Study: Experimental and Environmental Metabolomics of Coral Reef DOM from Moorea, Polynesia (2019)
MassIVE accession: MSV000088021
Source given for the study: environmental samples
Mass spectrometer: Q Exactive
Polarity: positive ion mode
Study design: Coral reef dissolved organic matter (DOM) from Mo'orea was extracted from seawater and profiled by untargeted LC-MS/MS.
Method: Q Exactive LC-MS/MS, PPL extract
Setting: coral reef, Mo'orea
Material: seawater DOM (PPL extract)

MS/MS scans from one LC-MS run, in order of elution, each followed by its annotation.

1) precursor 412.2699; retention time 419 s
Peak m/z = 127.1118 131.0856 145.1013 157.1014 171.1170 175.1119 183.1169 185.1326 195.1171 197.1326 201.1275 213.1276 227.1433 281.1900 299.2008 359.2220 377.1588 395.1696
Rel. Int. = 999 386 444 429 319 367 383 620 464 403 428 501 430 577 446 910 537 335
ion = [C8H15O+] [C10H11+] - [C12H13+] [C13H15+] [C12H15O+] [C14H15+] [C14H17+] [C15H15+] [C15H17+] [C14H17O+] [C15H17O+] - [C20H25O+] [C20H27O2+] [C22H31O4+ (loss of 2 H2O + NH3)] - -
Identity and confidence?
Ion C22H38NO6+, likely [M+NH4]+ of C22H34O6; structure open.

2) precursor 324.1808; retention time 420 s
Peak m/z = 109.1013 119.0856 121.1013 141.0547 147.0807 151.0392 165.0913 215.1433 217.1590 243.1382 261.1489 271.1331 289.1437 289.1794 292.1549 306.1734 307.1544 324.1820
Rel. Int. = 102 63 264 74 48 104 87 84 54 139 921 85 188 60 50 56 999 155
ion = [C8H13+] [C9H11+] - [C7H9O3+] [C10H11O+] [C8H7O3+] [C10H13O2+] [C15H19O+] [C15H21O+] [C16H19O2+ (loss of CH7NO3)] [C16H21O3+ (loss of CH5NO2)] [C17H19O3+ (loss of 2 H2O + NH3)] [C17H21O4+ (loss of H2O + NH3)] - [C16H22NO4+ (loss of CH4O)] - [C17H23O5+ (loss of NH3)] [C17H26NO5+ precursor]
What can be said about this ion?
Ion C17H26NO5+, likely [M+NH4]+ of C17H22O5; structure open.

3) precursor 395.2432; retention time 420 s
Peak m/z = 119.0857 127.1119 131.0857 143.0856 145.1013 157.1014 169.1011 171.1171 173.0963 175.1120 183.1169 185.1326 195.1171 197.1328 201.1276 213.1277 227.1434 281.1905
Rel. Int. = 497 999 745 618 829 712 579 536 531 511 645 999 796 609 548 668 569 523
ion = [C9H11+] [C8H15O+] [C10H11+] [C11H11+] - [C12H13+] [C13H13+] [C13H15+] [C12H13O+] [C12H15O+] [C14H15+] [C14H17+] [C15H15+] [C15H17+] [C14H17O+] [C15H17O+] - [C20H25O+]
Identity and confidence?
Ion C22H35O6+, likely [M+H]+ of C22H34O6; structure open.

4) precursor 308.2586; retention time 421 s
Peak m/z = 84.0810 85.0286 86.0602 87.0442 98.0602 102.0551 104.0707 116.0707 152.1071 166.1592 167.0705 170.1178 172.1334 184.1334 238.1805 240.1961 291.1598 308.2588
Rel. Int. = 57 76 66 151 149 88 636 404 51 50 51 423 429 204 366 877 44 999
ion = [C5H10N+] [C4H5O2+] [C4H8NO+] [C4H7O2+] [C5H8NO+] [C4H8NO2+] [C4H10NO2+] [C5H10NO2+] [C9H14NO+] [C11H20N+] - [C9H16NO2+] [C9H18NO2+] [C10H18NO2+] [C14H24NO2+ (loss of C5H10)] [C14H26NO2+ (loss of C5H8)] - [C19H34NO2+ precursor]
Identity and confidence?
Ion formula C19H34NO2+; adduct and structure open.

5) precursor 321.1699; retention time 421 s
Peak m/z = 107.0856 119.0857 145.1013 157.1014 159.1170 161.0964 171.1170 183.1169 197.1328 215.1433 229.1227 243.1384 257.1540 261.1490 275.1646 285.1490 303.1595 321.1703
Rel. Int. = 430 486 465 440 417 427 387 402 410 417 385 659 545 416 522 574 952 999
ion = [C8H11+] [C9H11+] - [C12H13+] [C12H15+] [C11H13O+] [C13H15+] [C14H15+] [C15H17+] [C15H19O+] [C15H17O2+ (loss of C3H8O3)] [C16H19O2+ (loss of C2H6O3)] [C17H21O2+ (loss of CH2O2 + H2O)] [C16H21O3+ (loss of C2H4O2)] [C17H23O3+ (loss of CH2O2)] [C18H21O3+ (loss of 2 H2O)] [C18H23O4+ (loss of H2O)] [C18H25O5+ precursor]
Annotation?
Ion formula C18H25O5+; adduct and structure open.

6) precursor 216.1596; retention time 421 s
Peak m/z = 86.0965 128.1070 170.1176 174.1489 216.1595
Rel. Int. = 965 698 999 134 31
ion = [C5H12N+] [C7H14NO+ (piece *CN(CCCC)C(C)=O)] [C9H16NO2+ (loss of C2H6O)] [C9H20NO2+ (loss of C2H2O)] [C11H22NO3+ precursor]
Identity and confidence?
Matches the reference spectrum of Ethyl 3-(N-butylacetamido)propionate. Formula C11H21NO3, ion [M+H]+, structure CCCCN(CCC(=O)OCC)C(C)=O. (Organic acids and derivatives > Carboxylic acids and derivatives)

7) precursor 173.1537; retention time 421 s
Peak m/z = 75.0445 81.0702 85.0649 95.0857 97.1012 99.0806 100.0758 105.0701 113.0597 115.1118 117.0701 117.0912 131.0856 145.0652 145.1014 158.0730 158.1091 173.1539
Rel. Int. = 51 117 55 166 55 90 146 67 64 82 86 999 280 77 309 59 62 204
ion = [C3H7O2+ (loss of C7H14)] [C6H9+ (loss of C4H12O2)] [C5H9O+ (loss of C5H12O)] [C7H11+ (loss of C3H10O2)] [C7H13+ (loss of C3H8O2)] [C6H11O+ (loss of C4H10O)] - - - [C7H15O+ (loss of C3H6O)] - [C6H13O2+ (loss of C4H8)] - - - - - [C10H21O2+ precursor]
Best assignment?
Ion C10H21O2+, likely [M+H]+ of C10H20O2; structure open.

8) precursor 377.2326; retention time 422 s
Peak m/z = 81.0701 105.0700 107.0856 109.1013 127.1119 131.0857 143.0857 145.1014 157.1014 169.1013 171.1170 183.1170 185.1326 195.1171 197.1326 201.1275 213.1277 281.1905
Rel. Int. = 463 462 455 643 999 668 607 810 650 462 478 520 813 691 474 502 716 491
ion = [C6H9+] [C8H9+] [C8H11+] [C8H13+] [C8H15O+] [C10H11+] [C11H11+] - [C12H13+] [C13H13+] [C13H15+] [C14H15+] [C14H17+] [C15H15+] [C15H17+] [C14H17O+] [C15H17O+] [C20H25O+ (loss of C2H8O4)]
What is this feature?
Ion formula C22H33O5+; adduct and structure open.

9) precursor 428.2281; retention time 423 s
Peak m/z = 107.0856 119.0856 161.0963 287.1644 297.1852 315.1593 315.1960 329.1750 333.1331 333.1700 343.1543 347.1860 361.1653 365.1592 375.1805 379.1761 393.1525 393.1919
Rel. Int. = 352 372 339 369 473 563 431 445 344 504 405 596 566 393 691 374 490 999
ion = [C8H11+] [C9H11+] [C11H13O+] [C18H23O3+] [C20H25O2+] [C19H23O4+] [C20H27O3+] [C20H25O4+ (loss of CH9NO4)] [C18H21O6+ (loss of C3H13NO2)] [C19H25O5+ (loss of C2H9NO3)] [C20H23O5+ (loss of CH11NO3)] [C20H27O5+ (loss of CH7NO3)] [C20H25O6+ (loss of CH9NO2)] [C19H25O7+ (loss of C2H9NO)] [C21H27O6+ (loss of 2 H2O + NH3)] [C20H27O7+ (loss of CH7NO)] - [C21H29O7+ (loss of H2O + NH3)]
What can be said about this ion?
Ion C21H34NO8+, likely [M+NH4]+ of C21H30O8; structure open.

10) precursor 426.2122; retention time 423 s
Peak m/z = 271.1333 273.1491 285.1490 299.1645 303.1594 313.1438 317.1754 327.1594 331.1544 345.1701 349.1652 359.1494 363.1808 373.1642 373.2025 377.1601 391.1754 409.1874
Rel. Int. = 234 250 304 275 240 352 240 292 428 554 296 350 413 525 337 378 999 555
ion = - [C17H21O3+] [C18H21O3+] [C19H23O3+] [C18H23O4+] [C19H21O4+] [C19H25O4+] [C20H23O4+ (loss of CH9NO4)] [C19H23O5+ (loss of C2H9NO3)] [C20H25O5+ (loss of CH7NO3)] [C19H25O6+ (loss of C2H7NO2)] [C20H23O6+ (loss of CH9NO2)] [C20H27O6+ (loss of CH5NO2)] [C21H25O6+ (loss of 2 H2O + NH3)] - [C20H25O7+ (loss of CH7NO)] [C21H27O7+ (loss of H2O + NH3)] [C21H29O8+ (loss of NH3)]
What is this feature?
Ion C21H32NO8+, likely [M+NH4]+ of C21H28O8; structure open.

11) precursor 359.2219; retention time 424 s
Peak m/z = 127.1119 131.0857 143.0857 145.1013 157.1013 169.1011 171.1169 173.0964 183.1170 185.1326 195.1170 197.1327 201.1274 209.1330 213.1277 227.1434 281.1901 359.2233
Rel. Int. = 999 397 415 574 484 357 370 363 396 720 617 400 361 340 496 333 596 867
ion = [C8H15O+] [C10H11+] [C11H11+] - [C12H13+] [C13H13+] [C13H15+] [C12H13O+] [C14H15+] [C14H17+] [C15H15+] [C15H17+] [C14H17O+] [C16H17+] [C15H17O+] [C16H19O+] [C20H25O+ (loss of C2H6O3)] [C22H31O4+ precursor]
What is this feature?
Ion formula C22H31O4+; adduct and structure open.

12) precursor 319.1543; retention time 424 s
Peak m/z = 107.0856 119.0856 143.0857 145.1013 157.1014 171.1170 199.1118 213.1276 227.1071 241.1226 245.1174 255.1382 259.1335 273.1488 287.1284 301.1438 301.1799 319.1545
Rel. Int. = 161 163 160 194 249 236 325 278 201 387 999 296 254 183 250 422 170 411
ion = [C8H11+] [C9H11+] [C11H11+] - [C12H13+] [C13H15+] [C14H15O+] [C15H17O+] [C15H15O2+ (loss of C3H8O3)] [C16H17O2+ (loss of C2H6O3)] [C15H17O3+ (loss of C3H6O2)] [C17H19O2+ (loss of CH2O2 + H2O)] [C16H19O3+ (loss of C2H4O2)] [C17H21O3+ (loss of CH2O2)] [C17H19O4+ (loss of CH4O)] [C18H21O4+ (loss of H2O)] - [C18H23O5+ precursor]
What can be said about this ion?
Ion formula C18H23O5+; adduct and structure open. Possibly formed in the source.

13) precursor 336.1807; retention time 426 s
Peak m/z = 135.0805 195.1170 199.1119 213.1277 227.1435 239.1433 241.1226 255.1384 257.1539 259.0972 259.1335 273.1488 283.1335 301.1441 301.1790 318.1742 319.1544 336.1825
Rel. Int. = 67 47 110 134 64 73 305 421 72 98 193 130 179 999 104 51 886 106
ion = [C9H11O+] [C15H15+] [C14H15O+] [C15H17O+] [C16H19O+] [C17H19O+ (loss of CH7NO4)] [C16H17O2+ (loss of C2H9NO3)] [C17H19O2+ (loss of CH7NO3)] [C17H21O2+ (loss of CH5NO3)] [C15H15O4+ (loss of C3H11NO)] [C16H19O3+ (loss of C2H7NO2)] [C17H21O3+ (loss of CH5NO2)] [C18H19O3+ (loss of 2 H2O + NH3)] [C18H21O4+ (loss of H2O + NH3)] - - [C18H23O5+ (loss of NH3)] [C18H26NO5+ precursor]
Identity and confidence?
Ion C18H26NO5+, likely [M+NH4]+ of C18H22O5; structure open.

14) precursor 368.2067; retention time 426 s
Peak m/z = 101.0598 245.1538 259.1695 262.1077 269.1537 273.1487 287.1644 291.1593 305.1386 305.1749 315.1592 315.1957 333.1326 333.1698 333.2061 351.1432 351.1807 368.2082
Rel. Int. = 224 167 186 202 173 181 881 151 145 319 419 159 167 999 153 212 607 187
ion = [C5H9O2+] [C16H21O2+] [C17H23O2+] - [C18H21O2+ (loss of CH9NO4)] [C17H21O3+ (loss of C2H9NO3)] [C18H23O3+ (loss of CH7NO3)] [C17H23O4+ (loss of C2H7NO2)] [C17H21O5+ (loss of C2H9NO)] [C18H25O4+ (loss of CH5NO2)] [C19H23O4+ (loss of 2 H2O + NH3)] - - [C19H25O5+ (loss of H2O + NH3)] - - [C19H27O6+ (loss of NH3)] [C19H30NO6+ precursor]
Identity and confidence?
Ion C19H30NO6+, likely [M+NH4]+ of C19H26O6; structure open.

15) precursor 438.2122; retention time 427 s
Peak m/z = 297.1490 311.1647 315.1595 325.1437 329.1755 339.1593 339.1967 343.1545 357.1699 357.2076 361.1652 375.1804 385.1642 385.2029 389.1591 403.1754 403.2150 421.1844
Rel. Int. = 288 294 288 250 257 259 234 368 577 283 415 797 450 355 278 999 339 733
ion = [C19H21O3+] [C20H23O3+] [C19H23O4+] [C20H21O4+] [C20H25O4+] [C21H23O4+ (loss of CH9NO4)] - [C20H23O5+ (loss of C2H9NO3)] [C21H25O5+ (loss of CH7NO3)] - [C20H25O6+ (loss of C2H7NO2)] [C21H27O6+ (loss of CH5NO2)] [C22H25O6+ (loss of 2 H2O + NH3)] - [C21H25O7+ (loss of CH7NO)] [C22H27O7+ (loss of H2O + NH3)] - -
Identity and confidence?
Ion C22H32NO8+, likely [M+NH4]+ of C22H28O8; structure open.

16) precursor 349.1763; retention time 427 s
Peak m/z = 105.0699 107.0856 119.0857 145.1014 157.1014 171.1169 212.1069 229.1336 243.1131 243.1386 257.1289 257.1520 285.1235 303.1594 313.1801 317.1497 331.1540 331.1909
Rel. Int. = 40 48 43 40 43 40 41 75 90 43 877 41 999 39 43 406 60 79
ion = [C8H9+] [C8H11+] [C9H11+] - [C12H13+] [C13H15+] [C14H14NO+] [C14H17N2O+] [C14H15N2O2+] [C16H19O2+] [C15H17N2O2+ (loss of C3H8O3)] - [C16H17N2O3+ (loss of C2H8O2)] - - [C17H21N2O4+ (loss of CH4O)] - -
Best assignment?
Ion C18H25N2O5+, likely [M+H]+ of C18H24N2O5; structure open.

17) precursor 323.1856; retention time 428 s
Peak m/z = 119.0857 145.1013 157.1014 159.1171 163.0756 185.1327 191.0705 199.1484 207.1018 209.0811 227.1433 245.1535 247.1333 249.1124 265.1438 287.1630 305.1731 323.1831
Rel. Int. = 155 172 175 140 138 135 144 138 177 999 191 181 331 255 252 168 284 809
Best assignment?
Unknown.

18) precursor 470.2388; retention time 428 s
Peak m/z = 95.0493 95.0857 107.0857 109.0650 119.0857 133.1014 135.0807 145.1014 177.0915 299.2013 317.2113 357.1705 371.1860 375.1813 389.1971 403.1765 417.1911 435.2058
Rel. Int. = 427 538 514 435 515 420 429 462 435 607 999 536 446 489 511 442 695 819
ion = [C6H7O+] [C7H11+] [C8H11+] [C7H9O+] [C9H11+] - [C9H11O+] - [C11H13O2+] [C20H27O2+] [C20H29O3+] [C21H25O5+] [C22H27O5+ (loss of CH9NO4)] [C21H27O6+ (loss of C2H9NO3)] [C22H29O6+ (loss of CH7NO3)] [C22H27O7+ (loss of CH9NO2)] [C23H29O7+ (loss of 2 H2O + NH3)] -
What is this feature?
Ion C23H36NO9+, likely [M+NH4]+ of C23H32O9; structure open.

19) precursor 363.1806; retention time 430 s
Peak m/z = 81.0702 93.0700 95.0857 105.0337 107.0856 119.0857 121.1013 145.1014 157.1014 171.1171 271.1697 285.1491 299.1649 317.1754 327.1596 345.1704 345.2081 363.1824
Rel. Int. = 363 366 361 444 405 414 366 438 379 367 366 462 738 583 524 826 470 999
ion = [C6H9+] [C7H9+] [C7H11+] [C7H5O+] [C8H11+] [C9H11+] - - [C12H13+] [C13H15+] [C18H23O2+ (loss of C2H4O4)] [C18H21O3+ (loss of C2H6O3)] [C19H23O3+ (loss of CH2O2 + H2O)] [C19H25O4+ (loss of CH2O2)] [C20H23O4+ (loss of 2 H2O)] [C20H25O5+ (loss of H2O)] - [C20H27O6+ precursor]
What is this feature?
Ion formula C20H27O6+; adduct and structure open.

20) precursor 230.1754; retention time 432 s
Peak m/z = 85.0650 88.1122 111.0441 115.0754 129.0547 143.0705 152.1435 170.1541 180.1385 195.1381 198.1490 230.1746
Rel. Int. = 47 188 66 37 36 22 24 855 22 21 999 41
ion = [C5H9O+] [C5H14N+] [C6H7O2+] - - - - [C10H20NO+ (loss of C2H4O2)] - - [C11H20NO2+ (loss of CH4O)] [C12H24NO3+ precursor]
Annotation?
Ion C12H24NO3+, likely [M+H]+ of C12H23NO3; structure open. Class: Fatty Acyls.

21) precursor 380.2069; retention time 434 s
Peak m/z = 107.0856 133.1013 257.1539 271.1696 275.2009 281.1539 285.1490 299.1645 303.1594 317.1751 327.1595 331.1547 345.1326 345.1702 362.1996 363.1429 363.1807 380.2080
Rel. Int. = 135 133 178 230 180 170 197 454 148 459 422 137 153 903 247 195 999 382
ion = [C8H11+] - [C17H21O2+] [C18H23O2+] [C18H27O2+] [C19H21O2+ (loss of CH9NO4)] [C18H21O3+ (loss of C2H9NO3)] [C19H23O3+ (loss of CH7NO3)] [C18H23O4+ (loss of C2H7NO2)] [C19H25O4+ (loss of CH5NO2)] [C20H23O4+ (loss of 2 H2O + NH3)] [C19H23O5+ (loss of CH7NO)] - [C20H25O5+ (loss of H2O + NH3)] - - [C20H27O6+ (loss of NH3)] [C20H30NO6+ precursor]
Identity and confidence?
Ion formula C20H30NO6+; adduct and structure open.

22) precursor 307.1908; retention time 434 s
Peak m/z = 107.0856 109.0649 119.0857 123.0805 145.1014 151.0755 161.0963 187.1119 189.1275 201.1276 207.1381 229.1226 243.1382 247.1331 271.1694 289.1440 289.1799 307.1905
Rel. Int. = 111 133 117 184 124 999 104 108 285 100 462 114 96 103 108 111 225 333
ion = [C8H11+] [C7H9O+] [C9H11+] [C8H11O+] - [C9H11O2+] [C11H13O+] [C13H15O+] [C13H17O+] [C14H17O+] [C13H19O2+] [C15H17O2+ (loss of C3H10O2)] [C16H19O2+ (loss of C2H8O2)] [C15H19O3+ (loss of C3H8O)] [C18H23O2+ (loss of 2 H2O)] - [C18H25O3+ (loss of H2O)] [C18H27O4+ precursor]
Best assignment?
Ion formula C18H27O4+; adduct and structure open.

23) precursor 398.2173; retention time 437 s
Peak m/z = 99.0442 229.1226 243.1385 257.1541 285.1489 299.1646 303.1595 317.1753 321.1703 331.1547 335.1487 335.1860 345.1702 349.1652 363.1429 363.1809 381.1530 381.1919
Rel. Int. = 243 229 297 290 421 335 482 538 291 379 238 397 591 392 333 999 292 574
ion = [C5H7O2+] - - [C17H21O2+] [C18H21O3+] [C19H23O3+ (loss of CH9NO4)] [C18H23O4+ (loss of C2H9NO3)] [C19H25O4+ (loss of CH7NO3)] [C18H25O5+ (loss of C2H7NO2)] [C19H23O5+ (loss of CH9NO2)] [C18H23O6+ (loss of C2H9NO)] [C19H27O5+ (loss of CH5NO2)] [C20H25O5+ (loss of 2 H2O + NH3)] [C19H25O6+ (loss of CH7NO)] - [C20H27O6+ (loss of H2O + NH3)] - [C20H29O7+ (loss of NH3)]
Best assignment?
Ion C20H32NO7+, likely [M+NH4]+ of C20H28O7; structure open.

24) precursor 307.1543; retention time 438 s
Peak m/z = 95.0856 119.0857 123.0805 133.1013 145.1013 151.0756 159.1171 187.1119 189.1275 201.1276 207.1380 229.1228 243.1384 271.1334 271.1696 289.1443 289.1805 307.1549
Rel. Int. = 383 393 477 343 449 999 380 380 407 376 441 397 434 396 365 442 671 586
ion = [C7H11+] [C9H11+] [C8H11O+] - - [C9H11O2+] [C12H15+] [C13H15O+] [C13H17O+] [C14H17O+] [C13H19O2+] [C15H17O2+ (loss of C2H6O3)] [C16H19O2+ (loss of CH2O2 + H2O)] [C17H19O3+ (loss of 2 H2O)] - [C17H21O4+ (loss of H2O)] - [C17H23O5+ precursor]
What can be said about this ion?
Ion formula C17H23O5+; adduct and structure open.

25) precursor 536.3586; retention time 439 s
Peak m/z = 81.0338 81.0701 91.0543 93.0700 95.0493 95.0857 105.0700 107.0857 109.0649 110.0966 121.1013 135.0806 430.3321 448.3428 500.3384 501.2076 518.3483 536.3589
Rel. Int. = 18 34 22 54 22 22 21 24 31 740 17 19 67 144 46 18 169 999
ion = - [C6H9+] - [C7H9+] - - - - [C7H9O+] [C7H12N+] - - [C27H44NO3+] [C27H46NO4+ (loss of C3H4O3)] [C30H46NO5+ (loss of 2 H2O)] - [C30H48NO6+ (loss of H2O)] [C30H50NO7+ precursor]
Identity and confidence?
Ion formula C30H50NO7+; adduct and structure open.

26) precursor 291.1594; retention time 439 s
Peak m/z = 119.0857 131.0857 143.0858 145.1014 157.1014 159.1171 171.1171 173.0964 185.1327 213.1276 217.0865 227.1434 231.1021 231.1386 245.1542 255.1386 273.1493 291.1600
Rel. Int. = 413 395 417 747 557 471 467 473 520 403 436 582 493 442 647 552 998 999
ion = [C9H11+] [C10H11+] [C11H11+] - [C12H13+] [C12H15+] [C13H15+] [C12H13O+] [C14H17+] [C15H17O+ (loss of C2H6O3)] [C13H13O3+ (loss of C4H10O)] [C16H19O+ (loss of CH2O2 + H2O)] [C14H15O3+ (loss of C3H8O)] [C15H19O2+ (loss of C2H4O2)] [C16H21O2+ (loss of CH2O2)] [C17H19O2+ (loss of 2 H2O)] [C17H21O3+ (loss of H2O)] [C17H23O4+ precursor]
What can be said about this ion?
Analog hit: parthenolide | C=C1C(=O)OC2C1CCC(C)=CCCC1(C)OC21 | [M+H]+ | delta +42.0106 | +C2H2O. Likely C17H22O4, observed as [M+H]+. The scaffold is a hypothesis.

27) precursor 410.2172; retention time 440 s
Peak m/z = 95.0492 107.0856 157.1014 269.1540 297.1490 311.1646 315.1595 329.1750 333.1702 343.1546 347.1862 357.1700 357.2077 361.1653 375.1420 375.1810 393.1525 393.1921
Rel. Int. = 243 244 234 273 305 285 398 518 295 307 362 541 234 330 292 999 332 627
ion = [C6H7O+] [C8H11+] [C12H13+] [C18H21O2+] [C19H21O3+] [C20H23O3+ (loss of CH9NO4)] [C19H23O4+ (loss of C2H9NO3)] [C20H25O4+ (loss of CH7NO3)] [C19H25O5+ (loss of C2H7NO2)] [C20H23O5+ (loss of CH9NO2)] [C20H27O5+ (loss of CH5NO2)] [C21H25O5+ (loss of 2 H2O + NH3)] - [C20H25O6+ (loss of CH7NO)] - [C21H27O6+ (loss of H2O + NH3)] - [C21H29O7+ (loss of NH3)]
Best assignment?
Ion C21H32NO7+, likely [M+NH4]+ of C21H28O7; structure open.

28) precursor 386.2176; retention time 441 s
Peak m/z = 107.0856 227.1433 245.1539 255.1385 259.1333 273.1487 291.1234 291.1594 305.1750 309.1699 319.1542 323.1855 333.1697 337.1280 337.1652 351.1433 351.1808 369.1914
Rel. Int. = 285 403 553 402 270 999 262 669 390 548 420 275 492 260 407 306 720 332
ion = [C8H11+] [C16H19O+] [C16H21O2+] [C17H19O2+] [C16H19O3+] [C17H21O3+] [C16H19O5+ (loss of C3H13NO2)] [C17H23O4+ (loss of C2H9NO3)] [C18H25O4+ (loss of CH7NO3)] [C17H25O5+ (loss of C2H7NO2)] [C18H23O5+ (loss of CH9NO2)] [C18H27O5+ (loss of CH5NO2)] [C19H25O5+ (loss of 2 H2O + NH3)] - [C18H25O6+ (loss of CH7NO)] - [C19H27O6+ (loss of H2O + NH3)] [C19H29O7+ (loss of NH3)]
What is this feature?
Ion C19H32NO7+, likely [M+NH4]+ of C19H28O7; structure open.

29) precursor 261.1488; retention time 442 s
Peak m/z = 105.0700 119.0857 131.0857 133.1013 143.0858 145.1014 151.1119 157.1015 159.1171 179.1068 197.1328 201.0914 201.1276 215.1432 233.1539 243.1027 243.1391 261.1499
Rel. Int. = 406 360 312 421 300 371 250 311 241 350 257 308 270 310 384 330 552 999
ion = [C8H9+] [C9H11+] [C10H11+] - [C11H11+] - [C10H15O+] [C12H13+] [C12H15+] [C11H15O2+ (loss of C5H6O)] [C15H17+ (loss of CH2O2 + H2O)] [C13H13O2+ (loss of C3H8O)] [C14H17O+ (loss of C2H4O2)] [C15H19O+ (loss of CH2O2)] [C15H21O2+ (loss of CO)] - [C16H19O2+ (loss of H2O)] [C16H21O3+ precursor]
What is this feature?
Ion formula C16H21O3+; adduct and structure open.
